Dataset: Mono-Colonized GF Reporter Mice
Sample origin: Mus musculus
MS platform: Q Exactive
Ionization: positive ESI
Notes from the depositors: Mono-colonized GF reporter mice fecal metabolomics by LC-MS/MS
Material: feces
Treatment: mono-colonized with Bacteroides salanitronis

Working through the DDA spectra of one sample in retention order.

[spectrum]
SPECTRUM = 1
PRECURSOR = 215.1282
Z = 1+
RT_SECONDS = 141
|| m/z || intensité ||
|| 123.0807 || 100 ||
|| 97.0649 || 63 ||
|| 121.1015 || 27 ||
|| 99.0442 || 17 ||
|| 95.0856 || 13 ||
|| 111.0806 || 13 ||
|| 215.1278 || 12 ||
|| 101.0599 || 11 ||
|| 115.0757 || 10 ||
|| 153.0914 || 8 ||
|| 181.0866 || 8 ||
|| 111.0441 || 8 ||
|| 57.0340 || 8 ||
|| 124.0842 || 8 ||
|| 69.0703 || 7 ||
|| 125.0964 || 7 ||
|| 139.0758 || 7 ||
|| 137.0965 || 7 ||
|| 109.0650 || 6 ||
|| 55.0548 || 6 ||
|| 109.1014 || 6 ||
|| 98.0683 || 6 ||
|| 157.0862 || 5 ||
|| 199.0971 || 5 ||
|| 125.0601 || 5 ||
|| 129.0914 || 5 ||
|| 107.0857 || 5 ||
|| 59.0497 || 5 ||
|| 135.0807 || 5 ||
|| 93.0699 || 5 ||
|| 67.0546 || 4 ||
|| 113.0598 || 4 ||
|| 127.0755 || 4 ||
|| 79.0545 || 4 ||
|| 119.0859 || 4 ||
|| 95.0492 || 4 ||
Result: Likely formula C11H18O4 ([M+H]+, ion C11H19O4+).
Peak assignments: 215.1278 = C11H19O4+ precursor | 199.0971 = C10H15O4+ (CH4 lost) | 181.0866 = C10H13O3+ (CH6O lost) | 157.0862 = C8H13O3+ (C3H6O lost) | 153.0914 = C9H13O2+ (C2H6O2 lost) | 139.0758 = C8H11O2+ (C3H8O2 lost) | 137.0965 = C9H13O+ (C2H6O3 lost) | 135.0807 = C9H11O+ (C2H8O3 lost) | 129.0914 = C7H13O2+ (C4H6O2 lost) | 125.0964 = C8H13O+ (C3H6O3 lost) | 125.0601 = C7H9O2+ (C4H10O2 lost) | 121.1015 = C9H13+ (C2H6O4 lost) | 115.0757 = C6H11O2+ | 113.0598 = C6H9O2+ | 111.0806 = C7H11O+ | 111.0441 = C6H7O2+ | 109.1014 = C8H13+ | 109.0650 = C7H9O+ | 107.0857 = C8H11+ | 101.0599 = C5H9O2+ | 99.0442 = C5H7O2+ | 97.0649 = C6H9O+ | 95.0856 = C7H11+ | 93.0699 = C7H9+ | 69.0703 = C5H9+ | 67.0546 = C5H7+ | 59.0497 = C3H7O+ | 57.0340 = C3H5O+ | 55.0548 = C4H7+

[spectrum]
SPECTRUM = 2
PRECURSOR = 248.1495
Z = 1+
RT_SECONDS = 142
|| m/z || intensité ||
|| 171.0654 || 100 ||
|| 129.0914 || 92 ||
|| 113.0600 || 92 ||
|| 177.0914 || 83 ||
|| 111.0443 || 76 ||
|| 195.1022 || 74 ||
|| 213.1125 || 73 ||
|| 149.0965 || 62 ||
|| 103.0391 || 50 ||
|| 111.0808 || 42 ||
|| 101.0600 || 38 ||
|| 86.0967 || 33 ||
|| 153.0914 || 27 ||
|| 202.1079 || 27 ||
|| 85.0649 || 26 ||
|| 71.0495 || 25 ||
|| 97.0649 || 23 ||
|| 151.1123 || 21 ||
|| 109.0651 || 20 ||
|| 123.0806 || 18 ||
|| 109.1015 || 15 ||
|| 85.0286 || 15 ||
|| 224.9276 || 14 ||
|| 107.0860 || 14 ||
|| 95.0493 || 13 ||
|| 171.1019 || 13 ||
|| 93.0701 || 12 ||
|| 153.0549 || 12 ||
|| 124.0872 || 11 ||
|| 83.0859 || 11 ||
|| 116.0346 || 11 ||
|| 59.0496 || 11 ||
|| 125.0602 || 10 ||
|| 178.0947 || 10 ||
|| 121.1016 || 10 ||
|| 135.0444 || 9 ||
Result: Composition C11H22NO5+; not identified further.
Peak assignments: 213.1125 = C11H17O4+ (H2O + NH3 lost) | 202.1079 = C9H16NO4+ (C2H6O lost) | 195.1022 = C11H15O3+ (2 H2O + NH3 lost) | 177.0914 = C11H13O2+ (H9NO3 lost) | 171.1019 = C9H15O3+ (C2H7NO2 lost) | 171.0654 = C8H11O4+ (C3H11NO lost) | 153.0914 = C9H13O2+ (C2H9NO3 lost) | 153.0549 = C8H9O3+ (C3H13NO2 lost) | 151.1123 = C10H15O+ (CH7NO4 lost) | 149.0965 = C10H13O+ (CH9NO4 lost) | 135.0444 = C8H7O2+ | 129.0914 = C7H13O2+ | 125.0602 = C7H9O2+ | 121.1016 = C9H13+ | 113.0600 = C6H9O2+ | 111.0808 = C7H11O+ | 111.0443 = C6H7O2+ | 109.1015 = C8H13+ | 109.0651 = C7H9O+ | 107.0860 = C8H11+ | 103.0391 = C4H7O3+ | 101.0600 = C5H9O2+ | 97.0649 = C6H9O+ | 95.0493 = C6H7O+ | 93.0701 = C7H9+ | 85.0649 = C5H9O+ | 85.0286 = C4H5O2+ | 83.0859 = C6H11+ | 71.0495 = C4H7O+ | 59.0496 = C3H7O+

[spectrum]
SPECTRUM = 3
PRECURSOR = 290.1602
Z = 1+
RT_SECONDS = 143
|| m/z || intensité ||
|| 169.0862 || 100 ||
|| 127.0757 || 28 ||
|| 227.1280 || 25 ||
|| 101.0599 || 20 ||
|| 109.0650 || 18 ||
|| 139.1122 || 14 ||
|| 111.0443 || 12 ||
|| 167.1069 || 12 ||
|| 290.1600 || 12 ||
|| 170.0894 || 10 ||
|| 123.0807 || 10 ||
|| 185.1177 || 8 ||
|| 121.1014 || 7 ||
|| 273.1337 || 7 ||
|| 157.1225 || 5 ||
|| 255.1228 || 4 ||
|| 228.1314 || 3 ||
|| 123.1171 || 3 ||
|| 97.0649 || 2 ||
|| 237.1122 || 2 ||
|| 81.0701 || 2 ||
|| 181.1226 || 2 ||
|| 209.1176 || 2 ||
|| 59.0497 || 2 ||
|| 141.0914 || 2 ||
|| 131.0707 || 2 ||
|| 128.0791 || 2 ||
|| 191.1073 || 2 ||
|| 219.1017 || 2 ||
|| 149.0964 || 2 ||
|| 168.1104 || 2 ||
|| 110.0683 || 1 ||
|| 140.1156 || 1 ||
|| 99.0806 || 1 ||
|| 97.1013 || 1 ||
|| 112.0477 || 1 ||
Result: Composition C13H24NO6+; not identified further.
Peak assignments: 290.1600 = C13H24NO6+ precursor | 273.1337 = C13H21O6+ (NH3 lost) | 227.1280 = C12H19O4+ (CH5NO2 lost) | 185.1177 = C10H17O3+ | 169.0862 = C9H13O3+ | 167.1069 = C10H15O2+ | 157.1225 = C9H17O2+ | 139.1122 = C9H15O+ | 127.0757 = C7H11O2+ | 121.1014 = C9H13+ | 111.0443 = C6H7O2+ | 109.0650 = C7H9O+ | 101.0599 = C5H9O2+

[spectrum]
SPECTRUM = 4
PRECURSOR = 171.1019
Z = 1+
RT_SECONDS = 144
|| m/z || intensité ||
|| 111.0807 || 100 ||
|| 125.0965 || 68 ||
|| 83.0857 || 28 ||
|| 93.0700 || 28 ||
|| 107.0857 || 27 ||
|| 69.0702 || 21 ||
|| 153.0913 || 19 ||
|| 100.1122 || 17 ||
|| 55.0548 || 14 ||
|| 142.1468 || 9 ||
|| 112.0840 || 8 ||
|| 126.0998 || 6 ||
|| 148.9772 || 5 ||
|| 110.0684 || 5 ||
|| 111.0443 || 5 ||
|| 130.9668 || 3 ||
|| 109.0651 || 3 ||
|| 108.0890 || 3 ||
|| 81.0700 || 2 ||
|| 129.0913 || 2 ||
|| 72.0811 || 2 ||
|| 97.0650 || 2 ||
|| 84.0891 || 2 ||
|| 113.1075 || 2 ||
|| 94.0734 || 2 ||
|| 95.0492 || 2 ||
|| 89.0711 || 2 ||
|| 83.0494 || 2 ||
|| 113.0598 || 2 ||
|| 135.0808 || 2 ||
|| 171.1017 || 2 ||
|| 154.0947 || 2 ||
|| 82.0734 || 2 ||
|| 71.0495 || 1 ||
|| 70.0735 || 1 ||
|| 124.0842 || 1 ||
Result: Likely formula C9H14O3 ([M+H]+, ion C9H15O3+).
Peak assignments: 171.1017 = C9H15O3+ precursor | 153.0913 = C9H13O2+ (H2O lost) | 125.0965 = C8H13O+ (CH2O2 lost) | 111.0807 = C7H11O+ (C2H4O2 lost) | 111.0443 = C6H7O2+ (C3H8O lost) | 107.0857 = C8H11+ (CH2O2 + H2O lost) | 93.0700 = C7H9+ (C2H6O3 lost) | 83.0857 = C6H11+ (C3H4O3 lost) | 69.0702 = C5H9+ | 55.0548 = C4H7+

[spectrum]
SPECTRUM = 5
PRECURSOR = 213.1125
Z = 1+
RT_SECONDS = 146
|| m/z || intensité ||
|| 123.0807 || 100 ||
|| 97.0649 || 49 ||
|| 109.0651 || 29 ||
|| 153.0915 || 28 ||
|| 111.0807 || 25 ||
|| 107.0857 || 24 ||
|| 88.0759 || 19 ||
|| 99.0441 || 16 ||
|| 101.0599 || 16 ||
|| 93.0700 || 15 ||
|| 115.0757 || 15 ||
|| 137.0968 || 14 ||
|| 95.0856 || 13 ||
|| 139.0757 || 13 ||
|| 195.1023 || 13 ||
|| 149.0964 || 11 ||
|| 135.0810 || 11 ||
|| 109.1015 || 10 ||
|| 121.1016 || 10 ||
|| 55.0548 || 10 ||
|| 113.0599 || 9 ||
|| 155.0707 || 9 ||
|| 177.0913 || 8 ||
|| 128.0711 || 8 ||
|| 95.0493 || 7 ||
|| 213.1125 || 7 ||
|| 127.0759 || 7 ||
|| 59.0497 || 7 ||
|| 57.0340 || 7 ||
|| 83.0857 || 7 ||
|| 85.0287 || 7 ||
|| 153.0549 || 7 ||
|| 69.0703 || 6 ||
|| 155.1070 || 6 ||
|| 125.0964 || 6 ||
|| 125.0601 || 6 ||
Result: Composition C11H17O4+; not identified further.
Peak assignments: 213.1125 = C11H17O4+ precursor | 195.1023 = C11H15O3+ (H2O lost) | 177.0913 = C11H13O2+ (2 H2O lost) | 155.1070 = C9H15O2+ (C2H2O2 lost) | 155.0707 = C8H11O3+ (C3H6O lost) | 153.0915 = C9H13O2+ (C2H4O2 lost) | 153.0549 = C8H9O3+ (C3H8O lost) | 149.0964 = C10H13O+ (CH2O2 + H2O lost) | 139.0757 = C8H11O2+ (C3H6O2 lost) | 137.0968 = C9H13O+ (C2H4O3 lost) | 135.0810 = C9H11O+ (C2H6O3 lost) | 127.0759 = C7H11O2+ (C4H6O2 lost) | 125.0964 = C8H13O+ (C3H4O3 lost) | 125.0601 = C7H9O2+ (C4H8O2 lost) | 121.1016 = C9H13+ (C2H4O4 lost) | 115.0757 = C6H11O2+ (C5H6O2 lost) | 113.0599 = C6H9O2+ | 111.0807 = C7H11O+ | 109.1015 = C8H13+ | 109.0651 = C7H9O+ | 107.0857 = C8H11+ | 101.0599 = C5H9O2+ | 99.0441 = C5H7O2+ | 97.0649 = C6H9O+ | 95.0856 = C7H11+ | 95.0493 = C6H7O+ | 93.0700 = C7H9+ | 85.0287 = C4H5O2+ | 83.0857 = C6H11+ | 69.0703 = C5H9+ | 59.0497 = C3H7O+ | 57.0340 = C3H5O+ | 55.0548 = C4H7+

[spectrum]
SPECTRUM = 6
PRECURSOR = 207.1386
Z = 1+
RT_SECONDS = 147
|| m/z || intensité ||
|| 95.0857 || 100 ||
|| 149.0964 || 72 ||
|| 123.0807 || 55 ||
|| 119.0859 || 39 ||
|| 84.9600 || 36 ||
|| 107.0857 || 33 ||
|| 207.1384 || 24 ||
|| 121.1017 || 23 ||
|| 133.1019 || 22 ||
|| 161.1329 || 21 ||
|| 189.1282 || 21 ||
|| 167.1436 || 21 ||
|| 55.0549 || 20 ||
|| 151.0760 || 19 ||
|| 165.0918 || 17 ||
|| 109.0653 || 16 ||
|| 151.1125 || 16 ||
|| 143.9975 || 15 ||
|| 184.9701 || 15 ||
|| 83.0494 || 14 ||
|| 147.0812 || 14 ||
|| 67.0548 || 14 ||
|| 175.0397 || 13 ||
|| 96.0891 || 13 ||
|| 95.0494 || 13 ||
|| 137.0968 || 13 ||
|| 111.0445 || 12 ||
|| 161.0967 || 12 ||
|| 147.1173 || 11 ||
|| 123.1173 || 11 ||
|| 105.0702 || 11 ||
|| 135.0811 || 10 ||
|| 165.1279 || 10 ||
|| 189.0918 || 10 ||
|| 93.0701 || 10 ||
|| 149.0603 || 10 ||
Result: Composition C13H19O2+; not identified further.
Peak assignments: 207.1384 = C13H19O2+ precursor | 189.1282 = C13H17O+ (H2O lost) | 165.1279 = C11H17O+ (C2H2O lost) | 165.0918 = C10H13O2+ (C3H6 lost) | 161.1329 = C12H17+ (CH2O2 lost) | 161.0967 = C11H13O+ (C2H6O lost) | 151.1125 = C10H15O+ (C3H4O lost) | 151.0760 = C9H11O2+ (C4H8 lost) | 149.0964 = C10H13O+ (C3H6O lost) | 149.0603 = C9H9O2+ (C4H10 lost) | 147.1173 = C11H15+ (C2H4O2 lost) | 147.0812 = C10H11O+ (C3H8O lost) | 137.0968 = C9H13O+ (C4H6O lost) | 135.0811 = C9H11O+ (C4H8O lost) | 133.1019 = C10H13+ (C3H6O2 lost) | 123.1173 = C9H15+ (C4H4O2 lost) | 121.1017 = C9H13+ (C4H6O2 lost) | 119.0859 = C9H11+ (C4H8O2 lost) | 111.0445 = C6H7O2+ (C7H12 lost) | 109.0653 = C7H9O+ (C6H10O lost) | 107.0857 = C8H11+ | 105.0702 = C8H9+ | 95.0857 = C7H11+ | 95.0494 = C6H7O+ | 93.0701 = C7H9+ | 83.0494 = C5H7O+ | 67.0548 = C5H7+ | 55.0549 = C4H7+

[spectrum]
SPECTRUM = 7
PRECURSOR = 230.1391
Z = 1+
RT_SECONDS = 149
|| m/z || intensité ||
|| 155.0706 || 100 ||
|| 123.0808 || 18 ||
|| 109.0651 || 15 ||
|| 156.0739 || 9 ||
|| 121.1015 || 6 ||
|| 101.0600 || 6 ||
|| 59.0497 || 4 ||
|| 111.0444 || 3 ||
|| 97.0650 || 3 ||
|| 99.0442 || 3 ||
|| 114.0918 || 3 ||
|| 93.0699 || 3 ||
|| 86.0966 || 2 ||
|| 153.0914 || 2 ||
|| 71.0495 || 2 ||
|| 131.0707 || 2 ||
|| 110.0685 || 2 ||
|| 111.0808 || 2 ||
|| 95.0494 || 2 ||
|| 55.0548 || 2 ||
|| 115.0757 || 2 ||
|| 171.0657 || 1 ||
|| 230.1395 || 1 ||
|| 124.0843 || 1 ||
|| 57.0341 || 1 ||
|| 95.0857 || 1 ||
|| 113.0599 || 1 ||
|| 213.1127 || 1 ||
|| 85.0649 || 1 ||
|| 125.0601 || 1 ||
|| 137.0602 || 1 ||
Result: Composition C11H20NO4+; not identified further.
Peak assignments: 230.1395 = C11H20NO4+ precursor | 155.0706 = C8H11O3+ (C3H9NO lost) | 121.1015 = C9H13+ | 109.0651 = C7H9O+ | 101.0600 = C5H9O2+

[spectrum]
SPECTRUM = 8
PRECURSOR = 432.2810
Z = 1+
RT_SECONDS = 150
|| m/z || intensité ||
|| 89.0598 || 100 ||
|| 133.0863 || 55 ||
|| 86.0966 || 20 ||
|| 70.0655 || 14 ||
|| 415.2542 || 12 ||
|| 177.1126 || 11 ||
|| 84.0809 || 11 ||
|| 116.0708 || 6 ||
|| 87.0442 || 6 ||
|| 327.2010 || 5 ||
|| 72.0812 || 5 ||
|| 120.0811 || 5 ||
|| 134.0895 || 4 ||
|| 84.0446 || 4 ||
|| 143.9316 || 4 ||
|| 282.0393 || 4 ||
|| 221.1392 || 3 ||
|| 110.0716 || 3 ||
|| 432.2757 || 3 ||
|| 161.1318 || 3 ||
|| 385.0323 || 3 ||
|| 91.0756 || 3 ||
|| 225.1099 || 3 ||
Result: Composition C18H42NO10+; not identified further. Likely class: Organooxygen compounds.
Peak assignments: 415.2542 = C18H39O10+ (NH3 lost) | 327.2010 = C14H31O8+ | 177.1126 = C8H17O4+ | 133.0863 = C6H13O3+ | 89.0598 = C4H9O2+ | 87.0442 = C4H7O2+

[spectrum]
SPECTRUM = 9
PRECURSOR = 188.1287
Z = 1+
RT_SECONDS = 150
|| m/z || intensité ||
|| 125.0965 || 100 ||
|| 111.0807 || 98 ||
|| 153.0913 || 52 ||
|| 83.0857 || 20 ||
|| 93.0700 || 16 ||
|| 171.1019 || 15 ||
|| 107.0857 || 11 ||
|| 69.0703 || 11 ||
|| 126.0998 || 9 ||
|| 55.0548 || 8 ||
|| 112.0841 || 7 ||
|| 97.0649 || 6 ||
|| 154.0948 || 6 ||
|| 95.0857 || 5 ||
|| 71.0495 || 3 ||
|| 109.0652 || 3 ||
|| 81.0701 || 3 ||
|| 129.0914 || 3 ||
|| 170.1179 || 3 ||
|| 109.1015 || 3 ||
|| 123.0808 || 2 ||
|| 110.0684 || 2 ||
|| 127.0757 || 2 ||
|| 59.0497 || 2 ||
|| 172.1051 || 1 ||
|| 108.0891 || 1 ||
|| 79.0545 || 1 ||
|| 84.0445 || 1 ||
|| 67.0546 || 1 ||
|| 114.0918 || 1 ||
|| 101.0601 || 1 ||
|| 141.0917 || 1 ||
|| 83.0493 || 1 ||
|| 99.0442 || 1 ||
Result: Composition C9H18NO3+; not identified further. Likely class: Lactones.
Peak assignments: 171.1019 = C9H15O3+ (NH3 lost) | 153.0913 = C9H13O2+ (H2O + NH3 lost) | 125.0965 = C8H13O+ (CH5NO2 lost) | 111.0807 = C7H11O+ (C2H7NO2 lost) | 107.0857 = C8H11+ (CH7NO3 lost) | 97.0649 = C6H9O+ (C3H9NO2 lost) | 95.0857 = C7H11+ (C2H7NO3 lost) | 93.0700 = C7H9+ (C2H9NO3 lost) | 83.0857 = C6H11+ | 69.0703 = C5H9+ | 55.0548 = C4H7+

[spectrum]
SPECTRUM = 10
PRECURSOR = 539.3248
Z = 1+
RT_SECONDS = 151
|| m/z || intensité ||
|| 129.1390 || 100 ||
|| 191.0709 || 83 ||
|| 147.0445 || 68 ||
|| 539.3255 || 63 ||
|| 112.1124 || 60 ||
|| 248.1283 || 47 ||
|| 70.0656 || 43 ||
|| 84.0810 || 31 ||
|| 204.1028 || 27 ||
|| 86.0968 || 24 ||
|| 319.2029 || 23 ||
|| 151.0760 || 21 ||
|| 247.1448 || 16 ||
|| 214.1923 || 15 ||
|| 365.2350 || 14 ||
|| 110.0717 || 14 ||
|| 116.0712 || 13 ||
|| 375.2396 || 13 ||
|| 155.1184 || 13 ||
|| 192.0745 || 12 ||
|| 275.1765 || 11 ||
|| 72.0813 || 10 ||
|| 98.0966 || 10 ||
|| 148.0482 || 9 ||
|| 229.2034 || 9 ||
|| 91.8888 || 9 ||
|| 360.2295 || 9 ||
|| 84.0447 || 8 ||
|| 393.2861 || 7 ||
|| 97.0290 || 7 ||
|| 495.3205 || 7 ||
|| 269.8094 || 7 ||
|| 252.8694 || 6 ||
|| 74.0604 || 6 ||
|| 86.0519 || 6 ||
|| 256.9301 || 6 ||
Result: Likely formula C30H42N4O5 ([M+H]+, ion C30H43N4O5+).
Peak assignments: 539.3255 = C30H43N4O5+ precursor | 393.2861 = C21H37N4O3+ | 375.2396 = C20H31N4O3+ | 365.2350 = C22H29N4O+ | 360.2295 = C20H30N3O3+ | 319.2029 = C18H27N2O3+ | 275.1765 = C16H23N2O2+ | 248.1283 = C14H18NO3+ | 247.1448 = C14H19N2O2+ | 229.2034 = C11H25N4O+ | 214.1923 = C11H24N3O+ | 204.1028 = C12H14NO2+ | 191.0709 = C11H11O3+ | 155.1184 = C8H15N2O+ | 151.0760 = C9H11O2+ | 147.0445 = C9H7O2+ | 129.1390 = C7H17N2+ | 116.0712 = C5H10NO2+ | 112.1124 = C7H14N+ | 110.0717 = C5H8N3+ | 98.0966 = C6H12N+ | 97.0290 = C5H5O2+ | 86.0968 = C5H12N+ | 84.0810 = C5H10N+ | 84.0447 = C4H6NO+ | 74.0604 = C3H8NO+ | 72.0813 = C4H10N+ | 70.0656 = C4H8N+

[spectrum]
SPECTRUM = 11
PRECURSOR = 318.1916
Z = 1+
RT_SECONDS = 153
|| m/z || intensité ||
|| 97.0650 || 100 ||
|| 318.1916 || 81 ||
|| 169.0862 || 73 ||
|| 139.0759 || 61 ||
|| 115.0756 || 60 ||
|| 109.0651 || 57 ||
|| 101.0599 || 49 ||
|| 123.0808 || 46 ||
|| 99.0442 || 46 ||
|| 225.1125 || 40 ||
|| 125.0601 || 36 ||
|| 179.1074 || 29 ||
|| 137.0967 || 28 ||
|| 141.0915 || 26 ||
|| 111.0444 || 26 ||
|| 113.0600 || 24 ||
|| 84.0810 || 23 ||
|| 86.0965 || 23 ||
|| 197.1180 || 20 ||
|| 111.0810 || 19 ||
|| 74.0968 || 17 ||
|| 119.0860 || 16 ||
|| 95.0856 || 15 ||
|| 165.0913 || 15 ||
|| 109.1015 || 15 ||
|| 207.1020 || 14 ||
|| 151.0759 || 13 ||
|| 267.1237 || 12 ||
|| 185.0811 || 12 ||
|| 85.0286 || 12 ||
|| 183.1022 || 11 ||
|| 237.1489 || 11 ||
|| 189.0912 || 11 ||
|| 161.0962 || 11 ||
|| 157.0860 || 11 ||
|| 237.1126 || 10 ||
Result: Composition C15H28NO6+; not identified further.
Peak assignments: 318.1916 = C15H28NO6+ precursor | 237.1489 = C14H21O3+ (CH7NO3 lost) | 237.1126 = C13H17O4+ (C2H11NO2 lost) | 225.1125 = C12H17O4+ (C3H11NO2 lost) | 207.1020 = C12H15O3+ | 197.1180 = C11H17O3+ | 189.0912 = C12H13O2+ | 185.0811 = C9H13O4+ | 183.1022 = C10H15O3+ | 169.0862 = C9H13O3+ | 165.0913 = C10H13O2+ | 161.0962 = C11H13O+ | 157.0860 = C8H13O3+ | 151.0759 = C9H11O2+ | 141.0915 = C8H13O2+ | 139.0759 = C8H11O2+ | 137.0967 = C9H13O+ | 125.0601 = C7H9O2+ | 119.0860 = C9H11+ | 115.0756 = C6H11O2+ | 113.0600 = C6H9O2+ | 111.0810 = C7H11O+ | 111.0444 = C6H7O2+ | 109.1015 = C8H13+ | 109.0651 = C7H9O+ | 101.0599 = C5H9O2+ | 99.0442 = C5H7O2+ | 97.0650 = C6H9O+ | 95.0856 = C7H11+ | 85.0286 = C4H5O2+

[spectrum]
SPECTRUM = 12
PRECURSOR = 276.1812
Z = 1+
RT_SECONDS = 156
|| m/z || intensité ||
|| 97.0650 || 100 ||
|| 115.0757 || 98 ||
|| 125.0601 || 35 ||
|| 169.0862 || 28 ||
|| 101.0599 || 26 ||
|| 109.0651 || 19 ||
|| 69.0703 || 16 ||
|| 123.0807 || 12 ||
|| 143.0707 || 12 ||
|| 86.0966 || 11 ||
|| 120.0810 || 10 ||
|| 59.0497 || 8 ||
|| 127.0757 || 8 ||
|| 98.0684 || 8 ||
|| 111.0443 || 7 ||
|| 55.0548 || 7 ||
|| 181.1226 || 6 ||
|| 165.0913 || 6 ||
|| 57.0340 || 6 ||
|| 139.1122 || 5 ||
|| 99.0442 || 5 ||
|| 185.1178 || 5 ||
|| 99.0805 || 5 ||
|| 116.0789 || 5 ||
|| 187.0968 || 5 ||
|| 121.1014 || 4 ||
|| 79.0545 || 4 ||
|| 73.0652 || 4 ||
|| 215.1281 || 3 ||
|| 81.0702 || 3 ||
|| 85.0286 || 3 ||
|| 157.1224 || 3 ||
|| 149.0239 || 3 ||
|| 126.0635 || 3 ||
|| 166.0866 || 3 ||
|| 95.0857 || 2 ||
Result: Likely formula C13H22O5 ([M+NH4]+, ion C13H26NO5+).
Peak assignments: 187.0968 = C9H15O4+ (C4H11NO lost) | 185.1178 = C10H17O3+ (C3H9NO2 lost) | 181.1226 = C11H17O2+ (C2H9NO3 lost) | 165.0913 = C10H13O2+ | 143.0707 = C7H11O3+ | 139.1122 = C9H15O+ | 127.0757 = C7H11O2+ | 125.0601 = C7H9O2+ | 121.1014 = C9H13+ | 115.0757 = C6H11O2+ | 111.0443 = C6H7O2+ | 109.0651 = C7H9O+ | 101.0599 = C5H9O2+ | 99.0805 = C6H11O+ | 99.0442 = C5H7O2+ | 97.0650 = C6H9O+ | 79.0545 = C6H7+ | 69.0703 = C5H9+ | 59.0497 = C3H7O+ | 57.0340 = C3H5O+ | 55.0548 = C4H7+

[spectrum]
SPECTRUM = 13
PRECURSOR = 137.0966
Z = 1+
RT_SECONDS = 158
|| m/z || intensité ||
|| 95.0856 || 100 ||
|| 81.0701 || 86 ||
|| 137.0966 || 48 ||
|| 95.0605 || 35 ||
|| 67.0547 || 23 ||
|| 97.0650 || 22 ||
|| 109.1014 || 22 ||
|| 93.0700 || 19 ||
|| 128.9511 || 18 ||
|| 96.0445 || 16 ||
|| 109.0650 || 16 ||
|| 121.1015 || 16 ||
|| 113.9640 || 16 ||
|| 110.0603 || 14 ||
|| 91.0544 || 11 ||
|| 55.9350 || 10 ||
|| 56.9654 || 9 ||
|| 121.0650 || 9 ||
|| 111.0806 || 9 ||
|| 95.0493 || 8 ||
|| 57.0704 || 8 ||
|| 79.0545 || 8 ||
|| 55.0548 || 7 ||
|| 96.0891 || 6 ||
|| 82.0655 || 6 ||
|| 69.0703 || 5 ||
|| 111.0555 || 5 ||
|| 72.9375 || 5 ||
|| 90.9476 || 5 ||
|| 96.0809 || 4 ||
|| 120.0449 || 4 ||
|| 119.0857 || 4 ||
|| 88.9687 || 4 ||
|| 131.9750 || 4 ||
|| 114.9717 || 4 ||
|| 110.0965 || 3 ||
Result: Composition C9H13O+; not identified further.
Peak assignments: 137.0966 = C9H13O+ precursor | 121.0650 = C8H9O+ (CH4 lost) | 119.0857 = C9H11+ (H2O lost) | 111.0806 = C7H11O+ (C2H2 lost) | 109.1014 = C8H13+ (CO lost) | 109.0650 = C7H9O+ (C2H4 lost) | 97.0650 = C6H9O+ (C3H4 lost) | 95.0856 = C7H11+ (C2H2O lost) | 95.0493 = C6H7O+ (C3H6 lost) | 93.0700 = C7H9+ (C2H4O lost) | 91.0544 = C7H7+ (C2H6O lost) | 81.0701 = C6H9+ (C3H4O lost) | 79.0545 = C6H7+ (C3H6O lost) | 69.0703 = C5H9+ (C4H4O lost) | 67.0547 = C5H7+ (C4H6O lost) | 57.0704 = C4H9+ (C5H4O lost) | 55.0548 = C4H7+ (C5H6O lost)

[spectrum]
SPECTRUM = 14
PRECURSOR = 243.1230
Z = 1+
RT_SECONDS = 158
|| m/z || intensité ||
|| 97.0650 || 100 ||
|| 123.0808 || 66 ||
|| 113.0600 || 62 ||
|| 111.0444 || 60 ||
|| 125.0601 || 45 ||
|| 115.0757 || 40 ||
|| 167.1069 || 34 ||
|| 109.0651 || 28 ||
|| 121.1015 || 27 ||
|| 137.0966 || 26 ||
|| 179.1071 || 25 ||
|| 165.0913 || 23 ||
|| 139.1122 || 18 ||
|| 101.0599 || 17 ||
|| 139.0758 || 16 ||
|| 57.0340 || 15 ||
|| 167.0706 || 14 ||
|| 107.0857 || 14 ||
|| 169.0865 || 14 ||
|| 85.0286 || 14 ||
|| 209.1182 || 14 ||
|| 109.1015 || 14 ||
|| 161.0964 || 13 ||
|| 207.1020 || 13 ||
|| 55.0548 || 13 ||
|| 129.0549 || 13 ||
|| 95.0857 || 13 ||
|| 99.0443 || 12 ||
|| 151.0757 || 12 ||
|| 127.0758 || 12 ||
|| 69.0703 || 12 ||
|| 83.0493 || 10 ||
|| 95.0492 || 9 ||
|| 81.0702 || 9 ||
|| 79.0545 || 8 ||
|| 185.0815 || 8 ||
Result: Composition C12H19O5+; not identified further.
Peak assignments: 207.1020 = C12H15O3+ (2 H2O lost) | 185.0815 = C9H13O4+ (C3H6O lost) | 179.1071 = C11H15O2+ (CH2O2 + H2O lost) | 169.0865 = C9H13O3+ (C3H6O2 lost) | 167.1069 = C10H15O2+ (C2H4O3 lost) | 167.0706 = C9H11O3+ (C3H8O2 lost) | 165.0913 = C10H13O2+ (C2H6O3 lost) | 161.0964 = C11H13O+ (CH6O4 lost) | 151.0757 = C9H11O2+ (C3H8O3 lost) | 139.1122 = C9H15O+ | 139.0758 = C8H11O2+ | 137.0966 = C9H13O+ | 129.0549 = C6H9O3+ | 127.0758 = C7H11O2+ | 125.0601 = C7H9O2+ | 121.1015 = C9H13+ | 115.0757 = C6H11O2+ | 113.0600 = C6H9O2+ | 111.0444 = C6H7O2+ | 109.1015 = C8H13+ | 109.0651 = C7H9O+ | 107.0857 = C8H11+ | 101.0599 = C5H9O2+ | 99.0443 = C5H7O2+ | 97.0650 = C6H9O+ | 95.0857 = C7H11+ | 95.0492 = C6H7O+ | 85.0286 = C4H5O2+ | 83.0493 = C5H7O+ | 81.0702 = C6H9+ | 79.0545 = C6H7+ | 69.0703 = C5H9+ | 57.0340 = C3H5O+ | 55.0548 = C4H7+

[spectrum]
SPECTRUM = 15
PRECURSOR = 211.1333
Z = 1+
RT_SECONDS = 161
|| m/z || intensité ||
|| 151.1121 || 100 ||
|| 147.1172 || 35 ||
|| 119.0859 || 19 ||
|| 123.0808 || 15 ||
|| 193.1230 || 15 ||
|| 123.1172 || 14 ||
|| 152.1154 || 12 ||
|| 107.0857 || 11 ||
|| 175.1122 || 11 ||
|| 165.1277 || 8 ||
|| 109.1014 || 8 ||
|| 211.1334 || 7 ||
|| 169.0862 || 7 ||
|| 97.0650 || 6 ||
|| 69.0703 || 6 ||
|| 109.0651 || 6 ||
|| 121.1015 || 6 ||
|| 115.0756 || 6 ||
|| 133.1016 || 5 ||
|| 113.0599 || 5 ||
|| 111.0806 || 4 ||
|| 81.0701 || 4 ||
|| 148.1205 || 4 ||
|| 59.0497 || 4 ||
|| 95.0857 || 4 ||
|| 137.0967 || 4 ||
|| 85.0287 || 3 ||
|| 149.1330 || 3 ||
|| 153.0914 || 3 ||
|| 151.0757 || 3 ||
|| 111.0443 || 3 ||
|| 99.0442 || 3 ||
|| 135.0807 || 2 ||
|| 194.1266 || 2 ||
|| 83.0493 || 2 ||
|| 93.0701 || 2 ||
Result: Composition C12H19O3+; not identified further.
Peak assignments: 211.1334 = C12H19O3+ precursor | 193.1230 = C12H17O2+ (H2O lost) | 175.1122 = C12H15O+ (2 H2O lost) | 169.0862 = C9H13O3+ (C3H6 lost) | 165.1277 = C11H17O+ (CH2O2 lost) | 151.1121 = C10H15O+ (C2H4O2 lost) | 147.1172 = C11H15+ (CH2O2 + H2O lost) | 133.1016 = C10H13+ (C2H6O3 lost) | 123.1172 = C9H15+ (C3H4O3 lost) | 121.1015 = C9H13+ (C3H6O3 lost) | 119.0859 = C9H11+ (C3H8O3 lost) | 115.0756 = C6H11O2+ (C6H8O lost) | 113.0599 = C6H9O2+ (C6H10O lost) | 111.0806 = C7H11O+ | 109.1014 = C8H13+ | 109.0651 = C7H9O+ | 107.0857 = C8H11+ | 97.0650 = C6H9O+ | 81.0701 = C6H9+ | 69.0703 = C5H9+

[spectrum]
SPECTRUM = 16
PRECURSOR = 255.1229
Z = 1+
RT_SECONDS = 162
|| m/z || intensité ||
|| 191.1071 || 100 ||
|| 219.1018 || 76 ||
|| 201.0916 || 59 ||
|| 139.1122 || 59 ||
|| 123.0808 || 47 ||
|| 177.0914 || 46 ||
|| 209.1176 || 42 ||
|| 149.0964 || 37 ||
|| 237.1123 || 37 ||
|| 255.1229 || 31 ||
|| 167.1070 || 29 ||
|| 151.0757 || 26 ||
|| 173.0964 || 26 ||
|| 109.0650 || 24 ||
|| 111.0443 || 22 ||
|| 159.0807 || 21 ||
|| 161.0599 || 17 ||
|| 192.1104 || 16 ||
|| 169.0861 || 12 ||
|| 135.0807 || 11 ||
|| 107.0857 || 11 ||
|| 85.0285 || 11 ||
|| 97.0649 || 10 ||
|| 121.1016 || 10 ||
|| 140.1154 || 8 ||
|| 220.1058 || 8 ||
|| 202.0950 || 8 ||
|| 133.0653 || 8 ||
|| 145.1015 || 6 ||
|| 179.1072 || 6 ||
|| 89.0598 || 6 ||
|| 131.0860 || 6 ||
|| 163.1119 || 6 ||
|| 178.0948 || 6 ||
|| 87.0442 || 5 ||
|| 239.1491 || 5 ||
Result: Composition C13H19O5+; not identified further.
Peak assignments: 255.1229 = C13H19O5+ precursor | 237.1123 = C13H17O4+ (H2O lost) | 219.1018 = C13H15O3+ (2 H2O lost) | 209.1176 = C12H17O3+ (CH2O2 lost) | 201.0916 = C13H13O2+ (3 H2O lost) | 191.1071 = C12H15O2+ (CH2O2 + H2O lost) | 179.1072 = C11H15O2+ (C2H4O3 lost) | 177.0914 = C11H13O2+ (C2H6O3 lost) | 173.0964 = C12H13O+ (CH6O4 lost) | 169.0861 = C9H13O3+ (C4H6O2 lost) | 167.1070 = C10H15O2+ (C3H4O3 lost) | 163.1119 = C11H15O+ (C2H4O4 lost) | 161.0599 = C10H9O2+ (C3H10O3 lost) | 159.0807 = C11H11O+ (C2H8O4 lost) | 151.0757 = C9H11O2+ | 149.0964 = C10H13O+ | 145.1015 = C11H13+ | 139.1122 = C9H15O+ | 135.0807 = C9H11O+ | 133.0653 = C9H9O+ | 131.0860 = C10H11+ | 121.1016 = C9H13+ | 111.0443 = C6H7O2+ | 109.0650 = C7H9O+ | 107.0857 = C8H11+ | 97.0649 = C6H9O+ | 89.0598 = C4H9O2+ | 87.0442 = C4H7O2+ | 85.0285 = C4H5O2+

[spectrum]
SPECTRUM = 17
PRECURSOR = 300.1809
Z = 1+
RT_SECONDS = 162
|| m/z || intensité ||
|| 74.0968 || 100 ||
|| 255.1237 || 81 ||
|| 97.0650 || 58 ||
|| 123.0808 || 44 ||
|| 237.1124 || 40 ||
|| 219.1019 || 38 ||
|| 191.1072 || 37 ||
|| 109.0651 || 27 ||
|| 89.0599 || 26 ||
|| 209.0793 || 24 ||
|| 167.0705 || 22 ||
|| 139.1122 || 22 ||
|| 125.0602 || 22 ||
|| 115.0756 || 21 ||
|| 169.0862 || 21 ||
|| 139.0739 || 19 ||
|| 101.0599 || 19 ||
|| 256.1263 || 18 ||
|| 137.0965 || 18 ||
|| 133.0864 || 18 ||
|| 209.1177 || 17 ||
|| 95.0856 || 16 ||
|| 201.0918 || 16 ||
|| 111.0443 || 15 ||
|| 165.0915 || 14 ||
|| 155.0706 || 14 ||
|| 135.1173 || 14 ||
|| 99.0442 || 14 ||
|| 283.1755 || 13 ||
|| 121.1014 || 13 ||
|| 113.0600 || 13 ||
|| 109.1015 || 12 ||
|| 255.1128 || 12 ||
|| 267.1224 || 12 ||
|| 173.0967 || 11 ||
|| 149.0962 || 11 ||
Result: Composition C15H26NO5+; not identified further.
Peak assignments: 255.1237 = C13H19O5+ (C2H7N lost) | 237.1124 = C13H17O4+ (C2H9NO lost) | 219.1019 = C13H15O3+ (C2H11NO2 lost) | 209.1177 = C12H17O3+ (C3H9NO2 lost) | 201.0918 = C13H13O2+ (C2H13NO3 lost) | 191.1072 = C12H15O2+ | 173.0967 = C12H13O+ | 169.0862 = C9H13O3+ | 167.0705 = C9H11O3+ | 165.0915 = C10H13O2+ | 155.0706 = C8H11O3+ | 149.0962 = C10H13O+ | 139.1122 = C9H15O+ | 137.0965 = C9H13O+ | 135.1173 = C10H15+ | 133.0864 = C6H13O3+ | 125.0602 = C7H9O2+ | 121.1014 = C9H13+ | 115.0756 = C6H11O2+ | 113.0600 = C6H9O2+ | 111.0443 = C6H7O2+ | 109.1015 = C8H13+ | 109.0651 = C7H9O+ | 101.0599 = C5H9O2+ | 99.0442 = C5H7O2+ | 97.0650 = C6H9O+ | 95.0856 = C7H11+ | 89.0599 = C4H9O2+

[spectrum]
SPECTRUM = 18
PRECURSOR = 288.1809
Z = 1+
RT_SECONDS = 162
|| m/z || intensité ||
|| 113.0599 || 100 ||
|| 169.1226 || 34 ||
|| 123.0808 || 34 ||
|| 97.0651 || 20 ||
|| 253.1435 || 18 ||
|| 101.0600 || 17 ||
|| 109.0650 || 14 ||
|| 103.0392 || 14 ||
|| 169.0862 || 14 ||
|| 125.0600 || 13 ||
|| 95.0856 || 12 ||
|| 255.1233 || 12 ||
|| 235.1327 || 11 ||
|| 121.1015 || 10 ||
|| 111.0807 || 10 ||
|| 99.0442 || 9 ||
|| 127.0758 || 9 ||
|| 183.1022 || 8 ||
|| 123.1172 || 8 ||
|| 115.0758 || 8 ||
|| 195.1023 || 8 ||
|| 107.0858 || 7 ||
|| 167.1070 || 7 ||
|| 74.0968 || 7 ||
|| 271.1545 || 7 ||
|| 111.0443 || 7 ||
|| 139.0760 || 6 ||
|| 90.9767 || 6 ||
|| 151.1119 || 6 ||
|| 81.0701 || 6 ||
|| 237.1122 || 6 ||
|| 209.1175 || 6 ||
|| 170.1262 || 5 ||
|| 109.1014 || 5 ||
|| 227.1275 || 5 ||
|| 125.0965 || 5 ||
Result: Best ion formula, uncertain: C14H26NO5+.
Peak assignments: 271.1545 = C14H23O5+ (NH3 lost) | 253.1435 = C14H21O4+ (H2O + NH3 lost) | 235.1327 = C14H19O3+ (2 H2O + NH3 lost) | 227.1275 = C12H19O4+ (C2H7NO lost) | 209.1175 = C12H17O3+ (C2H9NO2 lost) | 195.1023 = C11H15O3+ (C3H11NO2 lost) | 183.1022 = C10H15O3+ | 169.1226 = C10H17O2+ | 169.0862 = C9H13O3+ | 167.1070 = C10H15O2+ | 151.1119 = C10H15O+ | 139.0760 = C8H11O2+ | 127.0758 = C7H11O2+ | 125.0965 = C8H13O+ | 125.0600 = C7H9O2+ | 123.1172 = C9H15+ | 121.1015 = C9H13+ | 115.0758 = C6H11O2+ | 113.0599 = C6H9O2+ | 111.0807 = C7H11O+ | 111.0443 = C6H7O2+ | 109.1014 = C8H13+ | 109.0650 = C7H9O+ | 107.0858 = C8H11+ | 103.0392 = C4H7O3+ | 101.0600 = C5H9O2+ | 99.0442 = C5H7O2+ | 97.0651 = C6H9O+ | 95.0856 = C7H11+ | 81.0701 = C6H9+
